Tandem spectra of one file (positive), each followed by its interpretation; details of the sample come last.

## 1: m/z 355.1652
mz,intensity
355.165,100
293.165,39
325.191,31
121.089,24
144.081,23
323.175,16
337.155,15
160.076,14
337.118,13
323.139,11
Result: Composition C20H23N2O4+; not identified further. RT 199 s.
Fragment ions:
  355.165 C20H23N2O4+ precursor
  337.155 C20H21N2O3+ (H2O lost)
  323.139 C19H19N2O3+ (CH4O lost)
  293.165 C19H21N2O+ (CH2O3 lost)
  160.076 C10H10NO+
  144.081 C10H10N+

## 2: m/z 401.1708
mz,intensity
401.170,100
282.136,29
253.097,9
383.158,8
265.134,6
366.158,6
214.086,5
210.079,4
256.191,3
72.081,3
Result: Best ion formula, uncertain: C21H25N2O6+. This ion alone may not settle the call. RT 201 s.
Fragment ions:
  401.170 C21H25N2O6+ precursor
  366.158 C21H22N2O4+•
  282.136 C17H18N2O2+•
  265.134 C17H17N2O+
  253.097 C15H13N2O2+
  214.086 C13H12NO2+
  210.079 C13H10N2O+•
  72.081 C4H10N+

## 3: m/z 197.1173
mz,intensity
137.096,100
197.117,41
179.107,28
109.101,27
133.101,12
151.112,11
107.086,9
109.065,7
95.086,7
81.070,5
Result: Level 3: related to the [M+H-H2O]+ ion of 5-(6-Methyl-6-hydroxyheptyl)furan-2(5H)-one, CC(C)(O)CCCCCC1C=CC(=O)O1, with +O -CH2 (+1.9793 Da). Ion formula C11H17O3+. The link is tentative. RT 199 s.
Fragment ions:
  197.117 C11H17O3+ precursor
  179.107 C11H15O2+ (H2O lost)
  151.112 C10H15O+ (CH2O2 lost)
  137.096 C9H13O+ (C2H4O2 lost)
  109.101 C8H13+ (C3H4O3 lost)
  109.065 C7H9O+ (C4H8O2 lost)
  107.086 C8H11+ (C3H6O3 lost)
  95.086 C7H11+
  81.070 C6H9+

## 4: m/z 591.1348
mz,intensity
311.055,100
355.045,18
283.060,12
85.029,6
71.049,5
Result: C27H27O15+ fits the precursor and fragments; [M+H]+ of C27H26O15. Structure not assigned. RT 202 s.
Fragment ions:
  355.045 C18H11O8+
  311.055 C17H11O6+
  283.060 C16H11O5+
  85.029 C4H5O2+
  71.049 C4H7O+

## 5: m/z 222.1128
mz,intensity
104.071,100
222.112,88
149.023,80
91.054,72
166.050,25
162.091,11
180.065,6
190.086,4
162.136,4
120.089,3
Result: Ion C12H16NO3+, likely [M+H]+ of C12H15NO3; structure open. RT 201 s.
Candidates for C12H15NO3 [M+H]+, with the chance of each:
  45% methyl 2-[(2-phenylacetyl)amino]propanoate, COC(=O)C(C)NC(=O)Cc1ccccc1
  55% none of these
Fragment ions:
  222.112 C12H16NO3+ precursor
  180.065 C9H10NO3+ (C3H6 lost)
  166.050 C8H8NO3+ (C4H8 lost)
  162.091 C10H12NO+ (C2H4O2 lost)
  149.023 C8H5O3+ (C4H11N lost)
  104.071 C4H10NO2+
  91.054 C7H7+

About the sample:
Source given for the study: environmental samples
Mass spectrometer: Q Exactive
Method: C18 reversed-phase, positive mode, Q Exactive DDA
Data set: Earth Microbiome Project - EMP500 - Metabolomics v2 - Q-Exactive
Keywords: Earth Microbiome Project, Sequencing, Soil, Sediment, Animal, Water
